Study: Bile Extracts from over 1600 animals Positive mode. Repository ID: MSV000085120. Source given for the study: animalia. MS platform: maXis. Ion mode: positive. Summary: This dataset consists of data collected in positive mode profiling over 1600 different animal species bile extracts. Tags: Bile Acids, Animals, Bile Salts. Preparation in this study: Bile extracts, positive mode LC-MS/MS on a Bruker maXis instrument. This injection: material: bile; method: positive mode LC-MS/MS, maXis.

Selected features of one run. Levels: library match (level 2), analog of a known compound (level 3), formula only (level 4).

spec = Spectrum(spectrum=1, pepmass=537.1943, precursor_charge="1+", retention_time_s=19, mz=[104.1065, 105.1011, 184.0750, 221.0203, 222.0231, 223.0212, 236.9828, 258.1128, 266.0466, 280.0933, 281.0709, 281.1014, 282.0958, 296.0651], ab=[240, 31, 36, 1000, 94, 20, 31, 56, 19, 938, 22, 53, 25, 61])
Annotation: Composition C16H40N2NaO12P2+; not identified further. Likely class: Glycerophospholipids. (p = 0.97).
Annotated peaks: 104.1065 C5H14NO+; 296.0651 C6H20NO8P2+

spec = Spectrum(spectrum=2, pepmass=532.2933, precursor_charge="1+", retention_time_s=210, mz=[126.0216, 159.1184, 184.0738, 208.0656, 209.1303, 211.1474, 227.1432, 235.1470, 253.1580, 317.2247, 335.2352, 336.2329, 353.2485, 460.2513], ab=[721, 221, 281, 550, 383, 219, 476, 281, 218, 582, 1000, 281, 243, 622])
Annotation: Likely formula C26H45NO8S ([M+H]+, ion C26H46NO8S+). (p = 0.96).
Chance of each structure for C26H45NO8S [M+H]+: CC(CCC(=O)NCCS(=O)(=O)O)C1CCC2(O)C3C(O)CC4CC(O)CC(O)C4(C)C3CCC12C: 0.04; CC(CCC(=O)NCCS(=O)(=O)O)C1CCC2C3C(O)C(O)C4CC(O)CCC4(C)C3CC(O)C12C (in silico): 0.03; CC(CCC(=O)NCCS(=O)(=O)O)C1CCC2C3C(O)CC4CC(O)CC(O)C4(C)C3CC(O)C12C (in silico): 0.03; not listed: 0.90
Annotated peaks: 126.0216 C2H8NO3S+; 211.1474 C16H19+; 227.1432 C16H19O+; 235.1470 C18H19+; 253.1580 C18H21O+; 317.2247 C24H29+; 335.2352 C24H31O+; 460.2513 C26H38NO4S+ (H8O4 lost)

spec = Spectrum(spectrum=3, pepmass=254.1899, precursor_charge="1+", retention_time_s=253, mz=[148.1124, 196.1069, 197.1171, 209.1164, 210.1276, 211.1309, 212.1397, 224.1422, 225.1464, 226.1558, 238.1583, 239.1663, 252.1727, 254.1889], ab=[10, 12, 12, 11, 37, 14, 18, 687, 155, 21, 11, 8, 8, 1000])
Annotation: Composition C18H24N+; not identified further. (p = 1.00).
Annotated peaks: 210.1276 C15H16N+ (C3H8 lost); 224.1422 C16H18N+ (C2H6 lost); 254.1889 C18H24N+ precursor

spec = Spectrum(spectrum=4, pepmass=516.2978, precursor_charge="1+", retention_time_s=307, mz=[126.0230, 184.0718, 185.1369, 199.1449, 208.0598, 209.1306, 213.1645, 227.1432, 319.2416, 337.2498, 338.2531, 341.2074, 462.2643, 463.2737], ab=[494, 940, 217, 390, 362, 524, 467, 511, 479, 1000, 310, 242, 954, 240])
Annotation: Tentative: Taurocholic acid (C26H45NO7S, [M+H]+), CC(CCC(O)=NCCS(=O)(=O)O)C1CCC2C3C(O)CC4CC(O)CCC4(C)C3CC(O)C12C, or a close isomer.
Annotated peaks: 208.0598 C10H10NO4+; 213.1645 C16H21+; 227.1432 C16H19O+; 319.2416 C24H31+; 337.2498 C24H33O+; 463.2737 C23H43O7S+ (C3H3N lost)

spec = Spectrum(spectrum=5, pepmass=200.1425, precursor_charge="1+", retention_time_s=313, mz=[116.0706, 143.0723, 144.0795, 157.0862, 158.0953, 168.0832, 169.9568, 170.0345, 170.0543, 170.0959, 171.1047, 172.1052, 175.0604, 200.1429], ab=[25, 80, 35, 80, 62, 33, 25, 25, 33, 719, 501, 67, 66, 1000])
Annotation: Likely formula C14H17N ([M+H]+, ion C14H18N+). (p = 0.98).
Annotated peaks: 143.0723 C10H9N+•; 158.0953 C11H12N+ (C3H6 lost); 170.0959 C12H12N+ (C2H6 lost); 171.1047 C12H13N+•; 200.1429 C14H18N+ precursor

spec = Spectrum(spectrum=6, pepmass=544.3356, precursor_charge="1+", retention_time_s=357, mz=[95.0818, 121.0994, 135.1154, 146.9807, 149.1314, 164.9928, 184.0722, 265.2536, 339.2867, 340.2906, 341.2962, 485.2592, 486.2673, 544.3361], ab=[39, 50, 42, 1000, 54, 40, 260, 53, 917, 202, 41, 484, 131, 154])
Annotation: Likely formula C26H52NO7P ([M+Na]+, ion C26H52NNaO7P+). Likely class: Glycerophospholipids. (p = 0.96).
Annotated peaks: 146.9807 C2H5NaO4P+; 149.1314 C11H17+; 265.2536 C18H33O+; 544.3361 C26H52NNaO7P+ precursor

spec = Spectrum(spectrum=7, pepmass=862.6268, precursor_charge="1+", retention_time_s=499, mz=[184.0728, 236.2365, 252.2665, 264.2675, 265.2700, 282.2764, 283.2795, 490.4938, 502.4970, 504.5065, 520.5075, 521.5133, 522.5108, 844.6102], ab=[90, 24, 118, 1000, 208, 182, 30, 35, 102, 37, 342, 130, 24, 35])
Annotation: Lipid Hex2Cer 18:1;O2/16:0 (C46H87NO13, [M+H]+), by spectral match.
Annotated peaks: 252.2665 C17H34N+; 264.2675 C18H34N+; 502.4970 C34H64NO+; 520.5075 C34H66NO2+

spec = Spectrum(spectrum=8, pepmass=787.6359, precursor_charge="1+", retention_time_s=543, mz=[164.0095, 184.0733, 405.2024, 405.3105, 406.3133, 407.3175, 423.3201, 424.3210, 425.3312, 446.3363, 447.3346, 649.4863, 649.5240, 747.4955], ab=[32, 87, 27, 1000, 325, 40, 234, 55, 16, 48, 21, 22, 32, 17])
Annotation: Composition C54H84NaO2+; not identified further. (p = 1.00).
Annotated peaks: 405.3105 C27H42NaO+; 423.3201 C27H44NaO2+

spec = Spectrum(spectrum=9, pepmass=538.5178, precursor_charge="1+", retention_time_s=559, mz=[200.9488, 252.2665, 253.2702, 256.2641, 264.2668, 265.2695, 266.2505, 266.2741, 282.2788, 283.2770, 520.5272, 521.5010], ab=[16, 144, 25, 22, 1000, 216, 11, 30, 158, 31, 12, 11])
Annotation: ceramide; Cer 18:1;O2/16:0; C34H67NO3; [M+H]+.
Annotated peaks: 252.2665 C17H34N+; 264.2668 C18H34N+; 282.2788 C18H36NO+

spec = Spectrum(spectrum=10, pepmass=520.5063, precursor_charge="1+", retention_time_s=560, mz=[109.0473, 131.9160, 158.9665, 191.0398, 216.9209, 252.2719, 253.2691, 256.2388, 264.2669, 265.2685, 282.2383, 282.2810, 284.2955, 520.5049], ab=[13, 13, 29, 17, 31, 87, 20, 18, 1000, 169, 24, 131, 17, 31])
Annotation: Lipid: Cer 18:1;O2/16:0 (C34H67NO3, [M+H-H2O]+). Double-bond positions are not determined.
Annotated peaks: 264.2669 C18H34N+; 520.5049 C34H66NO2+ precursor

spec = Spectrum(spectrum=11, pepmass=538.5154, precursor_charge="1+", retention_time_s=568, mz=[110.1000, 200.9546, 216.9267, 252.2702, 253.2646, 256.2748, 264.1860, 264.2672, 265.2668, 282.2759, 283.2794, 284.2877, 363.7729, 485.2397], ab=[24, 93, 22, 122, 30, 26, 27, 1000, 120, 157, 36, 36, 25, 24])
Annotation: [M+H]+ of Cer 18:1;O2/16:0, C34H67NO3 (rule-based lipid annotation). Double-bond positions are not determined.
Annotated peaks: 264.2672 C18H34N+
